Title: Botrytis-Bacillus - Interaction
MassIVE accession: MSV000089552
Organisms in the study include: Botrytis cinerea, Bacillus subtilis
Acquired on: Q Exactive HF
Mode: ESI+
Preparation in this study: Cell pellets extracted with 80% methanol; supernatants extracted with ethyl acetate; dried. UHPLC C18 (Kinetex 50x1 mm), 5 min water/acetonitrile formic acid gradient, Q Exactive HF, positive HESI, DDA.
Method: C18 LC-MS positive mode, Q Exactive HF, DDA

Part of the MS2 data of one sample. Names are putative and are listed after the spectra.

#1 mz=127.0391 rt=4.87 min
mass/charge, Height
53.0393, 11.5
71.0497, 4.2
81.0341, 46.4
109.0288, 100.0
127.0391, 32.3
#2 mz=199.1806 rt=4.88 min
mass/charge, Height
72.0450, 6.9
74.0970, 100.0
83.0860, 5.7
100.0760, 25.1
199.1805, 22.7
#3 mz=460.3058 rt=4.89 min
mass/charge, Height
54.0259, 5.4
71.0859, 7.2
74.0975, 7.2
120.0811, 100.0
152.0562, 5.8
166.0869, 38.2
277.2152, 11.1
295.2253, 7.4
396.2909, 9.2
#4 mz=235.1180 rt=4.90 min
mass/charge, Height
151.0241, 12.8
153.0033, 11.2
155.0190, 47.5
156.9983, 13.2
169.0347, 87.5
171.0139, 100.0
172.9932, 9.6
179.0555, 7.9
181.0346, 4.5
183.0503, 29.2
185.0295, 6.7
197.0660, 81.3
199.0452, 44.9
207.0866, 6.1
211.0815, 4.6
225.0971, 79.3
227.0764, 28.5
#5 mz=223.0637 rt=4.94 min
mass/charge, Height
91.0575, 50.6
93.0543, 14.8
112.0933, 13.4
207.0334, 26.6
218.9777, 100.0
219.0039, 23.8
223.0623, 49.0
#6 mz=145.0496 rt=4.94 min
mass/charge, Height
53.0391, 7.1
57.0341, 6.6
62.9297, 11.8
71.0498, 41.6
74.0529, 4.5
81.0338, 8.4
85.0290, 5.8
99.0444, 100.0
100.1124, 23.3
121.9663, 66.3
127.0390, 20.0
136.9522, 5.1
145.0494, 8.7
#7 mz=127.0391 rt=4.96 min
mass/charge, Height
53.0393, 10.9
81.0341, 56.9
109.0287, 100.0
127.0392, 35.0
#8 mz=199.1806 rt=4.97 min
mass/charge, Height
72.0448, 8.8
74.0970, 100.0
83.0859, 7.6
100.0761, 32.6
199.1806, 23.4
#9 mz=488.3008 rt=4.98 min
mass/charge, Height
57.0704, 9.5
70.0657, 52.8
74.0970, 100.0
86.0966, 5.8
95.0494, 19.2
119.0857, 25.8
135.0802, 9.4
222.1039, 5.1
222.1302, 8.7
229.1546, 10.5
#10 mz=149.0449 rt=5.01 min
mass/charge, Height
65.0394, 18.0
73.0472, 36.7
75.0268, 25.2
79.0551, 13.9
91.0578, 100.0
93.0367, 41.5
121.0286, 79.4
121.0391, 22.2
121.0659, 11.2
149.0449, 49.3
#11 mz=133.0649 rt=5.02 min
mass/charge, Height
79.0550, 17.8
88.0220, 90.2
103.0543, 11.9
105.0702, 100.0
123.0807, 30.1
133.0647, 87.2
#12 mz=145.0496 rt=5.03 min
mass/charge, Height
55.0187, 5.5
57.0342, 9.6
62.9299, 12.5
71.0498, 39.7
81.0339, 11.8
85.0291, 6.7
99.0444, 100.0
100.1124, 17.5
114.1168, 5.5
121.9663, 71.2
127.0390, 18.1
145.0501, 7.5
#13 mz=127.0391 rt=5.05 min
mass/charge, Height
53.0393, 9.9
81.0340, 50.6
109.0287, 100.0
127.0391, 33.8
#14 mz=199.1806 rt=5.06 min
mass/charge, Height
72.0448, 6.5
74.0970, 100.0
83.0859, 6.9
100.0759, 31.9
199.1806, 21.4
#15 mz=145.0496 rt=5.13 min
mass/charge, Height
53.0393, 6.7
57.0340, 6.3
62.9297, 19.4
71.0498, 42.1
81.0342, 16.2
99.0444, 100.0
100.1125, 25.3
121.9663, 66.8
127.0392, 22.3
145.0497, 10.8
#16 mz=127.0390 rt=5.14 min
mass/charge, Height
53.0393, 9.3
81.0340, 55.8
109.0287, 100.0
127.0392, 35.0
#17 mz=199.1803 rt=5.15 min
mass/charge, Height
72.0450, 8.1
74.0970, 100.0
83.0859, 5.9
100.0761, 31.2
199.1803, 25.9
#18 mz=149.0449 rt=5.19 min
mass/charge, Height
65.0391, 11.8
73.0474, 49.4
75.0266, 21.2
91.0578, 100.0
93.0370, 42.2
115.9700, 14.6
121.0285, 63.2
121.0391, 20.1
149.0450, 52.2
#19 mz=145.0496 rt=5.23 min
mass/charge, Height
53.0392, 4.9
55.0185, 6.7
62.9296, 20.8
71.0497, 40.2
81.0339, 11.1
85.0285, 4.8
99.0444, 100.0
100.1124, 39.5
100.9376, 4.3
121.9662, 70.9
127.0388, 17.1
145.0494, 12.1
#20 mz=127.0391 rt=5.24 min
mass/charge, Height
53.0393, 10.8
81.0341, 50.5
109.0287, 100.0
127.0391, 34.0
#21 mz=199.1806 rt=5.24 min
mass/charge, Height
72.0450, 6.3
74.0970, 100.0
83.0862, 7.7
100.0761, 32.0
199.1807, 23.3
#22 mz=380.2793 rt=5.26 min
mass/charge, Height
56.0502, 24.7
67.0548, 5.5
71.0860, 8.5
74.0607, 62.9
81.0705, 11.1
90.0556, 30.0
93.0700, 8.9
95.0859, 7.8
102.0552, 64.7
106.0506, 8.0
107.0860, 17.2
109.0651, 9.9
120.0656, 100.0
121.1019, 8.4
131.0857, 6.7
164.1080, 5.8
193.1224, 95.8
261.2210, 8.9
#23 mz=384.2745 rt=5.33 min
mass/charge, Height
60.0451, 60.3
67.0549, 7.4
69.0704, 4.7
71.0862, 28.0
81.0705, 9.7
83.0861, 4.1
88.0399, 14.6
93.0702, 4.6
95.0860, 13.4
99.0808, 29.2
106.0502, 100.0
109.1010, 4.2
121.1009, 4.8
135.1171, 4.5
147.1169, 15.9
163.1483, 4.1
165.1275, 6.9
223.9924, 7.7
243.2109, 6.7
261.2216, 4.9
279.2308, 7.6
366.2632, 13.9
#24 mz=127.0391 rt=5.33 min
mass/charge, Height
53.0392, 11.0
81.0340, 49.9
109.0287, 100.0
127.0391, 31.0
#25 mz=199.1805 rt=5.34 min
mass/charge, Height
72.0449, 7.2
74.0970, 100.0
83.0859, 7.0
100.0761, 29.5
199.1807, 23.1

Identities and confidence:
1 (127.0391): Ion formula C6H7O3+; adduct and structure open.
Peaks:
- m/z 127.0391 C6H7O3+ precursor
- m/z 109.0288 C6H5O2+
- m/z 81.0341 C5H5O+
- m/z 71.0497 C4H7O+
- m/z 53.0393 C4H5+
2 (199.1806): Likely formula C11H22N2O ([M+H]+, ion C11H23N2O+).
Chance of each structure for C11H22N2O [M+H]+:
- 3-cyclohexyl-1,1-diethylurea, CCN(CC)C(=O)NC1CCCCC1, p=20%
- other, p=80%
Peaks:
- m/z 199.1805 C11H23N2O+ precursor
- m/z 100.0760 C5H10NO+
- m/z 83.0860 C6H11+
- m/z 74.0970 C4H12N+
- m/z 72.0450 C3H6NO+
3 (460.3058): Likely formula C27H41NO5 ([M+H]+, ion C27H42NO5+).
Peaks:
- m/z 396.2909 C26H38NO2+
- m/z 166.0869 C9H12NO2+
- m/z 152.0562 C4H10NO5+
- m/z 120.0811 C8H10N+
- m/z 74.0975 C4H12N+
- m/z 71.0859 C5H11+
4 (235.1180): Unknown.
5 (223.0637): No confident match or formula.
6 (145.0496): Ion formula C6H9O4+; adduct and structure open. May be an in-source fragment.
Peaks:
- m/z 145.0494 C6H9O4+ precursor
- m/z 127.0390 C6H7O3+
- m/z 99.0444 C5H7O2+
- m/z 85.0290 C4H5O2+
- m/z 81.0338 C5H5O+
- m/z 71.0498 C4H7O+
- m/z 57.0341 C3H5O+
- m/z 53.0391 C4H5+
7 (127.0391): Ion formula C6H7O3+; adduct and structure open.
Peaks:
- m/z 127.0392 C6H7O3+ precursor
- m/z 109.0287 C6H5O2+
- m/z 81.0341 C5H5O+
- m/z 53.0393 C4H5+
8 (199.1806): Likely formula C11H22N2O ([M+H]+, ion C11H23N2O+).
Chance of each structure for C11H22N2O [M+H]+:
- 3-cyclohexyl-1,1-diethylurea, CCN(CC)C(=O)NC1CCCCC1, p=20%
- other, p=80%
Peaks:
- m/z 199.1806 C11H23N2O+ precursor
- m/z 100.0761 C5H10NO+
- m/z 83.0859 C6H11+
- m/z 74.0970 C4H12N+
- m/z 72.0448 C3H6NO+
9 (488.3008): Formula only (level 4): ion C28H42NO6+; adduct uncertain.
Peaks:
- m/z 135.0802 C9H11O+
- m/z 119.0857 C9H11+
- m/z 95.0494 C6H7O+
- m/z 86.0966 C5H12N+
- m/z 74.0970 C4H12N+
- m/z 70.0657 C4H8N+
- m/z 57.0704 C4H9+
10 (149.0449): Unassigned.
11 (133.0649): Ion formula C9H9O+; adduct and structure open.
Peaks:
- m/z 133.0647 C9H9O+ precursor
- m/z 105.0702 C8H9+
- m/z 103.0543 C8H7+
- m/z 79.0550 C6H7+
12 (145.0496): Ion formula C6H9O4+; adduct and structure open. May be an in-source fragment.
Peaks:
- m/z 145.0501 C6H9O4+ precursor
- m/z 127.0390 C6H7O3+
- m/z 99.0444 C5H7O2+
- m/z 85.0291 C4H5O2+
- m/z 81.0339 C5H5O+
- m/z 71.0498 C4H7O+
- m/z 57.0342 C3H5O+
- m/z 55.0187 C3H3O+
13 (127.0391): Ion formula C6H7O3+; adduct and structure open.
Peaks:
- m/z 127.0391 C6H7O3+ precursor
- m/z 109.0287 C6H5O2+
- m/z 81.0340 C5H5O+
- m/z 53.0393 C4H5+
14 (199.1806): Likely formula C11H22N2O ([M+H]+, ion C11H23N2O+). Likely class: Organic carbonic acids and derivatives.
Chance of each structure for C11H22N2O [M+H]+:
- 3-cyclohexyl-1,1-diethylurea, CCN(CC)C(=O)NC1CCCCC1, p=20%
- other, p=80%
Peaks:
- m/z 199.1806 C11H23N2O+ precursor
- m/z 100.0759 C5H10NO+
- m/z 83.0859 C6H11+
- m/z 74.0970 C4H12N+
- m/z 72.0448 C3H6NO+
15 (145.0496): Ion formula C6H9O4+; adduct and structure open. May be an in-source fragment.
Peaks:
- m/z 145.0497 C6H9O4+ precursor
- m/z 127.0392 C6H7O3+
- m/z 99.0444 C5H7O2+
- m/z 81.0342 C5H5O+
- m/z 71.0498 C4H7O+
- m/z 57.0340 C3H5O+
- m/z 53.0393 C4H5+
16 (127.0390): Ion formula C6H7O3+; adduct and structure open.
Peaks:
- m/z 127.0392 C6H7O3+ precursor
- m/z 109.0287 C6H5O2+
- m/z 81.0340 C5H5O+
- m/z 53.0393 C4H5+
17 (199.1803): Likely formula C11H22N2O ([M+H]+, ion C11H23N2O+).
Chance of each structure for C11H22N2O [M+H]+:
- 3-cyclohexyl-1,1-diethylurea, CCN(CC)C(=O)NC1CCCCC1, p=20%
- other, p=80%
Peaks:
- m/z 199.1803 C11H23N2O+ precursor
- m/z 100.0761 C5H10NO+
- m/z 83.0859 C6H11+
- m/z 74.0970 C4H12N+
- m/z 72.0450 C3H6NO+
18 (149.0449): No confident match or formula.
19 (145.0496): Ion formula C6H9O4+; adduct and structure open. May be an in-source fragment.
Peaks:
- m/z 145.0494 C6H9O4+ precursor
- m/z 127.0388 C6H7O3+
- m/z 99.0444 C5H7O2+
- m/z 85.0285 C4H5O2+
- m/z 81.0339 C5H5O+
- m/z 71.0497 C4H7O+
- m/z 55.0185 C3H3O+
- m/z 53.0392 C4H5+
20 (127.0391): Ion formula C6H7O3+; adduct and structure open.
Peaks:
- m/z 127.0391 C6H7O3+ precursor
- m/z 109.0287 C6H5O2+
- m/z 81.0341 C5H5O+
- m/z 53.0393 C4H5+
21 (199.1806): Likely formula C11H22N2O ([M+H]+, ion C11H23N2O+). Likely class: Organic carbonic acids and derivatives.
Chance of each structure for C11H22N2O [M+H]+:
- 3-cyclohexyl-1,1-diethylurea, CCN(CC)C(=O)NC1CCCCC1, p=20%
- other, p=80%
Peaks:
- m/z 199.1807 C11H23N2O+ precursor
- m/z 100.0761 C5H10NO+
- m/z 83.0862 C6H11+
- m/z 74.0970 C4H12N+
- m/z 72.0450 C3H6NO+
22 (380.2793): Likely formula C22H37NO4 ([M+H]+, ion C22H38NO4+).
Peaks:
- m/z 261.2210 C18H29O+
- m/z 193.1224 C12H17O2+
- m/z 164.1080 C10H14NO+
- m/z 131.0857 C10H11+
- m/z 121.1019 C9H13+
- m/z 120.0656 C4H10NO3+
- m/z 109.0651 C7H9O+
- m/z 107.0860 C8H11+
- m/z 106.0506 C3H8NO3+
- m/z 102.0552 C4H8NO2+
- m/z 95.0859 C7H11+
- m/z 93.0700 C7H9+
- m/z 90.0556 C3H8NO2+
- m/z 81.0705 C6H9+
- m/z 74.0607 C3H8NO+
- m/z 71.0860 C5H11+
- m/z 67.0548 C5H7+
- m/z 56.0502 C3H6N+
23 (384.2745): Likely formula C21H37NO5 ([M+H]+, ion C21H38NO5+).
Peaks:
- m/z 261.2216 C18H29O+
- m/z 243.2109 C18H27+
- m/z 165.1275 C11H17O+
- m/z 163.1483 C12H19+
- m/z 147.1169 C11H15+
- m/z 135.1171 C10H15+
- m/z 121.1009 C9H13+
- m/z 109.1010 C8H13+
- m/z 106.0502 C3H8NO3+
- m/z 99.0808 C6H11O+
- m/z 95.0860 C7H11+
- m/z 93.0702 C7H9+
- m/z 88.0399 C3H6NO2+
- m/z 83.0861 C6H11+
- m/z 81.0705 C6H9+
- m/z 71.0862 C5H11+
- m/z 69.0704 C5H9+
- m/z 67.0549 C5H7+
- m/z 60.0451 C2H6NO+
24 (127.0391): Ion formula C6H7O3+; adduct and structure open.
Peaks:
- m/z 127.0391 C6H7O3+ precursor
- m/z 109.0287 C6H5O2+
- m/z 81.0340 C5H5O+
- m/z 53.0392 C4H5+
25 (199.1805): Likely formula C11H22N2O ([M+H]+, ion C11H23N2O+).
Chance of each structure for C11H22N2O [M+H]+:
- 3-cyclohexyl-1,1-diethylurea, CCN(CC)C(=O)NC1CCCCC1, p=20%
- other, p=80%
Peaks:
- m/z 199.1807 C11H23N2O+ precursor
- m/z 100.0761 C5H10NO+
- m/z 83.0859 C6H11+
- m/z 74.0970 C4H12N+
- m/z 72.0449 C3H6NO+
